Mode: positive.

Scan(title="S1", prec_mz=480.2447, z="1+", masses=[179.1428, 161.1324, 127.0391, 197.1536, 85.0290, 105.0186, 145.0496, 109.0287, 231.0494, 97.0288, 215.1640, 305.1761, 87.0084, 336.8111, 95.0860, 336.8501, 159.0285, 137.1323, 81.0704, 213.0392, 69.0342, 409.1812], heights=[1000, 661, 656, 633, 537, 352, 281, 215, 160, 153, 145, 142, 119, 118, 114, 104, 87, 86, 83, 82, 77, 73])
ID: Ion C21H38NO11+, likely [M+NH4]+ of C21H34O11; structure open. (p = 0.99). It comes off at 342 s.
Peak formulas, by exact mass: 69.0342 C4H5O+; 81.0704 C6H9+; 85.0290 C4H5O2+; 87.0084 C3H3O3+; 95.0860 C7H11+; 97.0288 C5H5O2+; 105.0186 C3H5O4+; 109.0287 C6H5O2+; 127.0391 C6H7O3+; 137.1323 C10H17+; 145.0496 C6H9O4+; 159.0285 C6H7O5+; 161.1324 C12H17+; 179.1428 C12H19O+; 197.1536 C12H21O2+; 213.0392 C9H9O6+; 215.1640 C12H23O3+; 231.0494 C9H11O7+; 305.1761 C18H25O4+

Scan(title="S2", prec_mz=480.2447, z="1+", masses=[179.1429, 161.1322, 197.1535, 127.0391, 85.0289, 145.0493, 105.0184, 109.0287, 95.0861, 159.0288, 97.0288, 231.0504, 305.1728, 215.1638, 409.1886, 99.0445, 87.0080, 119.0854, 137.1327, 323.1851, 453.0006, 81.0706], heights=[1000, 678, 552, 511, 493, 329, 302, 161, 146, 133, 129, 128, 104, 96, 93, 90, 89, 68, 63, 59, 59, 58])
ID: Ion C21H38NO11+, likely [M+NH4]+ of C21H34O11; structure open. (p = 0.99). It comes off at 342 s.
Peak formulas, by exact mass: 81.0706 C6H9+; 85.0289 C4H5O2+; 87.0080 C3H3O3+; 95.0861 C7H11+; 97.0288 C5H5O2+; 99.0445 C5H7O2+; 105.0184 C3H5O4+; 109.0287 C6H5O2+; 119.0854 C9H11+; 127.0391 C6H7O3+; 137.1327 C10H17+; 145.0493 C6H9O4+; 159.0288 C6H7O5+; 161.1322 C12H17+; 179.1429 C12H19O+; 197.1535 C12H21O2+; 215.1638 C12H23O3+; 231.0504 C9H11O7+; 323.1851 C18H27O5+

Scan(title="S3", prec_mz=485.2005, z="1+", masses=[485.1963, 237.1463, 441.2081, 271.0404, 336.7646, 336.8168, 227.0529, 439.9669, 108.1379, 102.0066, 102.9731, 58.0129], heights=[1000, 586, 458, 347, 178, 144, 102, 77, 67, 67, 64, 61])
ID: Unknown. It comes off at 343 s.

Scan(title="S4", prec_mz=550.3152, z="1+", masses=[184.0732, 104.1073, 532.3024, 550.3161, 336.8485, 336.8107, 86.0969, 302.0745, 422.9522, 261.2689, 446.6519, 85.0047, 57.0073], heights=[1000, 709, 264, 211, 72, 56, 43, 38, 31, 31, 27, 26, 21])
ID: Ion formula C26H49NO9P+; adduct and structure open. (p = 0.93). It comes off at 346 s.
Peak formulas, by exact mass: 86.0969 C5H12N+; 104.1073 C5H14NO+; 184.0732 C5H15NO4P+; 532.3024 C26H47NO8P+ (loss of H2O); 550.3161 precursor

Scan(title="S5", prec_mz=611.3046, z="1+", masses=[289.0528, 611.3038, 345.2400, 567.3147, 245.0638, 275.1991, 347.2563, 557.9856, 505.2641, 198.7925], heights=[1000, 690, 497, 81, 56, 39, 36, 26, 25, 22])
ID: Ion C29H48NaO12+, likely [M+Na]+ of C29H48O12; structure open. (p = 0.97). It comes off at 346 s.
Peak formulas, by exact mass: 245.0638 C8H14NaO7+; 289.0528 C9H14NaO9+; 345.2400 C20H34NaO3+; 567.3147 C28H48NaO10+ (loss of CO2); 611.3038 precursor

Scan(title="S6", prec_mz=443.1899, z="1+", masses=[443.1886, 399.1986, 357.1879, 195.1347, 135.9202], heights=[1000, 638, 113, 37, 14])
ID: Ion C19H32NaO10+, likely [M+Na]+ of C19H32O10; structure open. (p = 0.99). It comes off at 346 s.
Peak formulas, by exact mass: 195.1347 C10H20NaO2+; 357.1879 C16H30NaO7+ (loss of C3H2O3); 399.1986 C18H32NaO8+ (loss of CO2); 443.1886 precursor

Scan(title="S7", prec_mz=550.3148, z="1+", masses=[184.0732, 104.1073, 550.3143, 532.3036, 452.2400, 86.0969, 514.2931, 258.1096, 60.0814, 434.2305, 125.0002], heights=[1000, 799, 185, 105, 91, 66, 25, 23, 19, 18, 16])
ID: Ion formula C26H49NO9P+; adduct and structure open. (p = 0.93). It comes off at 360 s.
Peak formulas, by exact mass: 86.0969 C5H12N+; 104.1073 C5H14NO+; 184.0732 C5H15NO4P+; 452.2400 C20H39NO8P+ (loss of C6H10O); 532.3036 C26H47NO8P+ (loss of H2O); 550.3143 precursor

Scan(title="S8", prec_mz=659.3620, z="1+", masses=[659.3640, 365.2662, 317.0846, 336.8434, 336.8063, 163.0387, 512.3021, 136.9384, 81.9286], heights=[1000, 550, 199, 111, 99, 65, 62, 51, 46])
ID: Unassigned. It comes off at 360 s.

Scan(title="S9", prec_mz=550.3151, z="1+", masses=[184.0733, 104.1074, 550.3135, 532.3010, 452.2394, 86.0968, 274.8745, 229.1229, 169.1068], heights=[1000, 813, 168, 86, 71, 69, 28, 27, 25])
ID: Ion formula C26H49NO9P+; adduct and structure open. (p = 0.93). It comes off at 361 s.
Peak formulas, by exact mass: 86.0968 C5H12N+; 104.1074 C5H14NO+; 184.0733 C5H15NO4P+; 452.2394 C20H39NO8P+ (loss of C6H10O); 532.3010 C26H47NO8P+ (loss of H2O); 550.3135 precursor

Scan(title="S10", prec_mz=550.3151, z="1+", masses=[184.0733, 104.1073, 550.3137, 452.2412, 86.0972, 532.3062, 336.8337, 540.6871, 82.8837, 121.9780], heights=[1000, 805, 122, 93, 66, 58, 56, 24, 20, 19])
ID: Ion formula C26H49NO9P+; adduct and structure open. (p = 0.93). It comes off at 363 s.
Peak formulas, by exact mass: 86.0972 C5H12N+; 104.1073 C5H14NO+; 184.0733 C5H15NO4P+; 452.2412 C20H39NO8P+ (loss of C6H10O); 532.3062 C26H47NO8P+ (loss of H2O); 550.3137 precursor

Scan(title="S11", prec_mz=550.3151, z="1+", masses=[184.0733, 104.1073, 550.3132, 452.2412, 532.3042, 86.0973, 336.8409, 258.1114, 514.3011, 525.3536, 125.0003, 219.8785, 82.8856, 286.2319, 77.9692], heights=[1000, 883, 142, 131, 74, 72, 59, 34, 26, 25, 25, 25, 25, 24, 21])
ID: Ion formula C26H49NO9P+; adduct and structure open. (p = 0.93). It comes off at 365 s.
Peak formulas, by exact mass: 86.0973 C5H12N+; 104.1073 C5H14NO+; 184.0733 C5H15NO4P+; 452.2412 C20H39NO8P+ (loss of C6H10O); 532.3042 C26H47NO8P+ (loss of H2O); 550.3132 precursor

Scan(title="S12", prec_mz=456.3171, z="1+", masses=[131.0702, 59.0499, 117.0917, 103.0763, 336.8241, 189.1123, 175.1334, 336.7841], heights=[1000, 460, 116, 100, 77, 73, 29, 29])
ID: Ion C21H46NO9+, likely [M+NH4]+ of C21H42O9; structure open. Class: Organooxygen compounds. (p = 0.99). It comes off at 375 s.
Peak formulas, by exact mass: 59.0499 C3H7O+; 103.0763 C5H11O2+; 117.0917 C6H13O2+; 131.0702 C6H11O3+; 189.1123 C9H17O4+
Ranked candidates for C21H42O9 [M+NH4]+: CC(O)COC(C)COC(C)COC(C)COC(C)COC(C)COC(C)C(=O)O (in silico), p=0.15; CC(O)COC(C)COC(C)COC(C)COC(C)COC(C)COCCC(=O)O, p=0.05; something else, p=0.80

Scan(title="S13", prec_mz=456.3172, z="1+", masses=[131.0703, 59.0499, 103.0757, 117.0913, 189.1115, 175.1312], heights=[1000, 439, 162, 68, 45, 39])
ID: Ion C21H46NO9+, likely [M+NH4]+ of C21H42O9; structure open. Class: Organooxygen compounds. (p = 0.99). It comes off at 378 s.
Peak formulas, by exact mass: 59.0499 C3H7O+; 103.0757 C5H11O2+; 117.0913 C6H13O2+; 131.0703 C6H11O3+; 189.1115 C9H17O4+
Ranked candidates for C21H42O9 [M+NH4]+: CC(O)COC(C)COC(C)COC(C)COC(C)COC(C)COC(C)C(=O)O (in silico), p=0.15; CC(O)COC(C)COC(C)COC(C)COC(C)COC(C)COCCC(=O)O, p=0.05; something else, p=0.80

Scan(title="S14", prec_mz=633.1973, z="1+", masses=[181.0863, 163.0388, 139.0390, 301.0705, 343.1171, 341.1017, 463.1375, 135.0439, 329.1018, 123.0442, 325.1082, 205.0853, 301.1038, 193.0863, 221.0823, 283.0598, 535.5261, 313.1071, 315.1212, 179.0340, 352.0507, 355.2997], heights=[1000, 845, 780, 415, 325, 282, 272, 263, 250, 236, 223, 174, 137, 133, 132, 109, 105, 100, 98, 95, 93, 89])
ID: Ion C34H33O12+, likely [M+H]+ of C34H32O12; structure open. (p = 0.96). It comes off at 390 s.
Peak formulas, by exact mass: 123.0442 C7H7O2+; 135.0439 C8H7O2+; 139.0390 C7H7O3+; 163.0388 C9H7O3+; 179.0340 C9H7O4+; 181.0863 C10H13O3+; 193.0863 C11H13O3+; 205.0853 C12H13O3+; 221.0823 C12H13O4+; 283.0598 C16H11O5+; 301.0705 C16H13O6+; 313.1071 C18H17O5+; 325.1082 C19H17O5+; 329.1018 C18H17O6+; 341.1017 C19H17O6+; 343.1171 C19H19O6+; 463.1375 C26H23O8+

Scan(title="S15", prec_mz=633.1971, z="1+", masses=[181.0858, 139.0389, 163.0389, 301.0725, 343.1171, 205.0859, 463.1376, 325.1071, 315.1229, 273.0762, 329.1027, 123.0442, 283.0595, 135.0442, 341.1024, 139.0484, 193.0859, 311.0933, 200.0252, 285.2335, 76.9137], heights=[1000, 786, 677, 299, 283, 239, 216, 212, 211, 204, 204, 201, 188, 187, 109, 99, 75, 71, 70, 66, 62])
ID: Ion C34H33O12+, likely [M+H]+ of C34H32O12; structure open. (p = 0.95). It comes off at 391 s.
Peak formulas, by exact mass: 123.0442 C7H7O2+; 135.0442 C8H7O2+; 139.0389 C7H7O3+; 163.0389 C9H7O3+; 181.0858 C10H13O3+; 193.0859 C11H13O3+; 205.0859 C12H13O3+; 273.0762 C15H13O5+; 283.0595 C16H11O5+; 301.0725 C16H13O6+; 311.0933 C18H15O5+; 315.1229 C18H19O5+; 325.1071 C19H17O5+; 329.1027 C18H17O6+; 341.1024 C19H17O6+; 343.1171 C19H19O6+; 463.1376 C26H23O8+

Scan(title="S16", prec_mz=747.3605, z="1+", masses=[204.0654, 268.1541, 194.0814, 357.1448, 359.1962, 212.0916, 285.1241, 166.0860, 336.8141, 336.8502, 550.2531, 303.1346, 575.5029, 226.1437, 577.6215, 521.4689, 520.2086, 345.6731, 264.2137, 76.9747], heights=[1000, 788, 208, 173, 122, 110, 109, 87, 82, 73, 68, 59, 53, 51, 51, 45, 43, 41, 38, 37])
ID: No confident match or formula. It comes off at 398 s.

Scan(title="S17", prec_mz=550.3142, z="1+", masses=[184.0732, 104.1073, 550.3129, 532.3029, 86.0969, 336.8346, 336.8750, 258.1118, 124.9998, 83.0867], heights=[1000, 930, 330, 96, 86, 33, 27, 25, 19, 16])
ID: Ion formula C26H49NO9P+; adduct and structure open. (p = 0.93). It comes off at 403 s.
Peak formulas, by exact mass: 86.0969 C5H12N+; 104.1073 C5H14NO+; 184.0732 C5H15NO4P+; 532.3029 C26H47NO8P+ (loss of H2O); 550.3129 precursor

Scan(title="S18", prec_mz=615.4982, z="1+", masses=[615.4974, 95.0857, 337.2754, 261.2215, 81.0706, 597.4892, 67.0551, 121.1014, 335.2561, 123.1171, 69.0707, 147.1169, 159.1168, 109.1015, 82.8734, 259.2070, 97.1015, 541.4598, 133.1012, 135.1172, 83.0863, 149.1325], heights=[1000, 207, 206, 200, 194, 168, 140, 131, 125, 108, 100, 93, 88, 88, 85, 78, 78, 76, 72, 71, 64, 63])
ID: Ion formula C39H67O5+; adduct and structure open. Class: Glycerolipids. (p = 0.99). It comes off at 436 s.
Peak formulas, by exact mass: 67.0551 C5H7+; 69.0707 C5H9+; 81.0706 C6H9+; 83.0863 C6H11+; 95.0857 C7H11+; 97.1015 C7H13+; 109.1015 C8H13+; 121.1014 C9H13+; 123.1171 C9H15+; 133.1012 C10H13+; 135.1172 C10H15+; 147.1169 C11H15+; 149.1325 C11H17+; 159.1168 C12H15+; 259.2070 C18H27O+; 261.2215 C18H29O+; 337.2754 C21H37O3+; 541.4598 C36H61O3+ (loss of C3H6O2); 597.4892 C39H65O4+ (loss of H2O); 615.4974 precursor

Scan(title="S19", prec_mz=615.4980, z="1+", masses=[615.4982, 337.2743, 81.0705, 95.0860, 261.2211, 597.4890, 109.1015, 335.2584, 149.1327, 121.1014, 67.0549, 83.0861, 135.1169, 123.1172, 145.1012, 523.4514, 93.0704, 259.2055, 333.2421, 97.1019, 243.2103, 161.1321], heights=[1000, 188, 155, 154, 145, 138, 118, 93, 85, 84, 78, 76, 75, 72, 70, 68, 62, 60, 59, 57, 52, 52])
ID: Ion formula C39H67O5+; adduct and structure open. Class: Glycerolipids. (p = 0.99). It comes off at 437 s.
Peak formulas, by exact mass: 67.0549 C5H7+; 81.0705 C6H9+; 83.0861 C6H11+; 93.0704 C7H9+; 95.0860 C7H11+; 97.1019 C7H13+; 109.1015 C8H13+; 121.1014 C9H13+; 123.1172 C9H15+; 135.1169 C10H15+; 145.1012 C11H13+; 149.1327 C11H17+; 161.1321 C12H17+; 243.2103 C18H27+; 259.2055 C18H27O+; 261.2211 C18H29O+; 333.2421 C21H33O3+; 335.2584 C21H35O3+; 337.2743 C21H37O3+; 523.4514 C36H59O2+ (loss of C3H8O3); 597.4890 C39H65O4+ (loss of H2O); 615.4982 precursor

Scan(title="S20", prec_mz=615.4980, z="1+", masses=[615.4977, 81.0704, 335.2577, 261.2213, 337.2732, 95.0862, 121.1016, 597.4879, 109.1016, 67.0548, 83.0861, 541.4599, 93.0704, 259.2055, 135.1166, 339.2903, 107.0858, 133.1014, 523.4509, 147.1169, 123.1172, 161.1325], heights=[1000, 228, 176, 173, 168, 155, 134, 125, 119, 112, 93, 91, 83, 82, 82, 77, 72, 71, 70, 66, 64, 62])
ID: Ion formula C39H67O5+; adduct and structure open. Class: Glycerolipids. (p = 0.99). It comes off at 439 s.
Peak formulas, by exact mass: 67.0548 C5H7+; 81.0704 C6H9+; 83.0861 C6H11+; 93.0704 C7H9+; 95.0862 C7H11+; 107.0858 C8H11+; 109.1016 C8H13+; 121.1016 C9H13+; 123.1172 C9H15+; 133.1014 C10H13+; 135.1166 C10H15+; 147.1169 C11H15+; 161.1325 C12H17+; 259.2055 C18H27O+; 261.2213 C18H29O+; 335.2577 C21H35O3+; 337.2732 C21H37O3+; 339.2903 C21H39O3+; 523.4509 C36H59O2+ (loss of C3H8O3); 541.4599 C36H61O3+ (loss of C3H6O2); 597.4879 C39H65O4+ (loss of H2O); 615.4977 precursor

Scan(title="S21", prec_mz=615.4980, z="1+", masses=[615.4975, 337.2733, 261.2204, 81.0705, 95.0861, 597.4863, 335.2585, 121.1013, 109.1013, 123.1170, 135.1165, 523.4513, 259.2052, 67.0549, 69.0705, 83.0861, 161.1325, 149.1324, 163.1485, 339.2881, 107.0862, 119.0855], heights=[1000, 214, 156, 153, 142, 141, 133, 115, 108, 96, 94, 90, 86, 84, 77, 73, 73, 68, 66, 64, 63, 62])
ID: Ion formula C39H67O5+; adduct and structure open. Class: Glycerolipids. (p = 0.99). It comes off at 440 s.
Peak formulas, by exact mass: 67.0549 C5H7+; 69.0705 C5H9+; 81.0705 C6H9+; 83.0861 C6H11+; 95.0861 C7H11+; 107.0862 C8H11+; 109.1013 C8H13+; 119.0855 C9H11+; 121.1013 C9H13+; 123.1170 C9H15+; 135.1165 C10H15+; 149.1324 C11H17+; 161.1325 C12H17+; 163.1485 C12H19+; 259.2052 C18H27O+; 261.2204 C18H29O+; 335.2585 C21H35O3+; 337.2733 C21H37O3+; 339.2881 C21H39O3+; 523.4513 C36H59O2+ (loss of C3H8O3); 597.4863 C39H65O4+ (loss of H2O); 615.4975 precursor

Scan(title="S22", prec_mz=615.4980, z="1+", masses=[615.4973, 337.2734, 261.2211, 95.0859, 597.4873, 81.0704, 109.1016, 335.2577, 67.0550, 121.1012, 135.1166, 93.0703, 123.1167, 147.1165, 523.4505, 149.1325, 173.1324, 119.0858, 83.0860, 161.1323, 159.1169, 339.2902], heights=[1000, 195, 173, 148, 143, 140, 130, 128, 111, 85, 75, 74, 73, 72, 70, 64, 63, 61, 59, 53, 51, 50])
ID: Ion C39H67O5+, likely [M+H]+ of C39H66O5; structure open. (p = 0.96). It comes off at 442 s.
Peak formulas, by exact mass: 67.0550 C5H7+; 81.0704 C6H9+; 83.0860 C6H11+; 93.0703 C7H9+; 95.0859 C7H11+; 109.1016 C8H13+; 119.0858 C9H11+; 121.1012 C9H13+; 123.1167 C9H15+; 135.1166 C10H15+; 147.1165 C11H15+; 149.1325 C11H17+; 159.1169 C12H15+; 161.1323 C12H17+; 173.1324 C13H17+; 261.2211 C18H29O+; 335.2577 C21H35O3+; 337.2734 C21H37O3+; 339.2902 C21H39O3+; 523.4505 C36H59O2+ (loss of C3H8O3); 597.4873 C39H65O4+ (loss of H2O); 615.4973 precursor

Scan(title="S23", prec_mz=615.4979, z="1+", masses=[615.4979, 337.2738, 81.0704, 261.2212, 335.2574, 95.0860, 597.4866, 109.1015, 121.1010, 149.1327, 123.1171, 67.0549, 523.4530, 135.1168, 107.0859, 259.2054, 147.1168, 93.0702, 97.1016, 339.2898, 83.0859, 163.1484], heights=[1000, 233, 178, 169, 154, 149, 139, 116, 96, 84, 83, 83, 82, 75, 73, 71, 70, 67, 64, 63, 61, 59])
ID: Ion C39H67O5+, likely [M+H]+ of C39H66O5; structure open. Class: Glycerolipids. (p = 0.96). It comes off at 443 s.
Peak formulas, by exact mass: 67.0549 C5H7+; 81.0704 C6H9+; 83.0859 C6H11+; 93.0702 C7H9+; 95.0860 C7H11+; 97.1016 C7H13+; 107.0859 C8H11+; 109.1015 C8H13+; 121.1010 C9H13+; 123.1171 C9H15+; 135.1168 C10H15+; 147.1168 C11H15+; 149.1327 C11H17+; 163.1484 C12H19+; 259.2054 C18H27O+; 261.2212 C18H29O+; 335.2574 C21H35O3+; 337.2738 C21H37O3+; 339.2898 C21H39O3+; 523.4530 C36H59O2+ (loss of C3H8O3); 597.4866 C39H65O4+ (loss of H2O); 615.4979 precursor

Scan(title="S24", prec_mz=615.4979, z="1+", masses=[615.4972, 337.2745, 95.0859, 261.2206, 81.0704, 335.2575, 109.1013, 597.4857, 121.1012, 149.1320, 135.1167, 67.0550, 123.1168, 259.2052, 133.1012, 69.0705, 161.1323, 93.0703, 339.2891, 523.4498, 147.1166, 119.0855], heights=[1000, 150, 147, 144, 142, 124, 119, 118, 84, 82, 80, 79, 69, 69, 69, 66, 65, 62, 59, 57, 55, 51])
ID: Ion C39H67O5+, likely [M+H]+ of C39H66O5; structure open. (p = 0.94). It comes off at 444 s.
Peak formulas, by exact mass: 67.0550 C5H7+; 69.0705 C5H9+; 81.0704 C6H9+; 93.0703 C7H9+; 95.0859 C7H11+; 109.1013 C8H13+; 119.0855 C9H11+; 121.1012 C9H13+; 123.1168 C9H15+; 133.1012 C10H13+; 135.1167 C10H15+; 147.1166 C11H15+; 149.1320 C11H17+; 161.1323 C12H17+; 259.2052 C18H27O+; 261.2206 C18H29O+; 335.2575 C21H35O3+; 337.2745 C21H37O3+; 339.2891 C21H39O3+; 523.4498 C36H59O2+ (loss of C3H8O3); 597.4857 C39H65O4+ (loss of H2O); 615.4972 precursor

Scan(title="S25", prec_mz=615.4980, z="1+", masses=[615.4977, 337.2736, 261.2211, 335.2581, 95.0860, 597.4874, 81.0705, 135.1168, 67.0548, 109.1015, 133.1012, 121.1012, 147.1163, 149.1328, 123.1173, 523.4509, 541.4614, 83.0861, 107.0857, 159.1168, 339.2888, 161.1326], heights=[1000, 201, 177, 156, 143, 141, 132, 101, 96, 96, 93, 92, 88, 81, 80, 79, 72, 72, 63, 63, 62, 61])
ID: Ion formula C39H67O5+; adduct and structure open. (p = 0.99). It comes off at 446 s.
Peak formulas, by exact mass: 67.0548 C5H7+; 81.0705 C6H9+; 83.0861 C6H11+; 95.0860 C7H11+; 107.0857 C8H11+; 109.1015 C8H13+; 121.1012 C9H13+; 123.1173 C9H15+; 133.1012 C10H13+; 135.1168 C10H15+; 147.1163 C11H15+; 149.1328 C11H17+; 159.1168 C12H15+; 161.1326 C12H17+; 261.2211 C18H29O+; 335.2581 C21H35O3+; 337.2736 C21H37O3+; 339.2888 C21H39O3+; 523.4509 C36H59O2+ (loss of C3H8O3); 541.4614 C36H61O3+ (loss of C3H6O2); 597.4874 C39H65O4+ (loss of H2O); 615.4977 precursor

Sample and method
Organism: Ephedra viridis
Instrument: Orbitrap Fusion
Material: leaf
Setting: botanical garden, adult live plants
Project: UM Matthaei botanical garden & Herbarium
Tags: Plant peptides
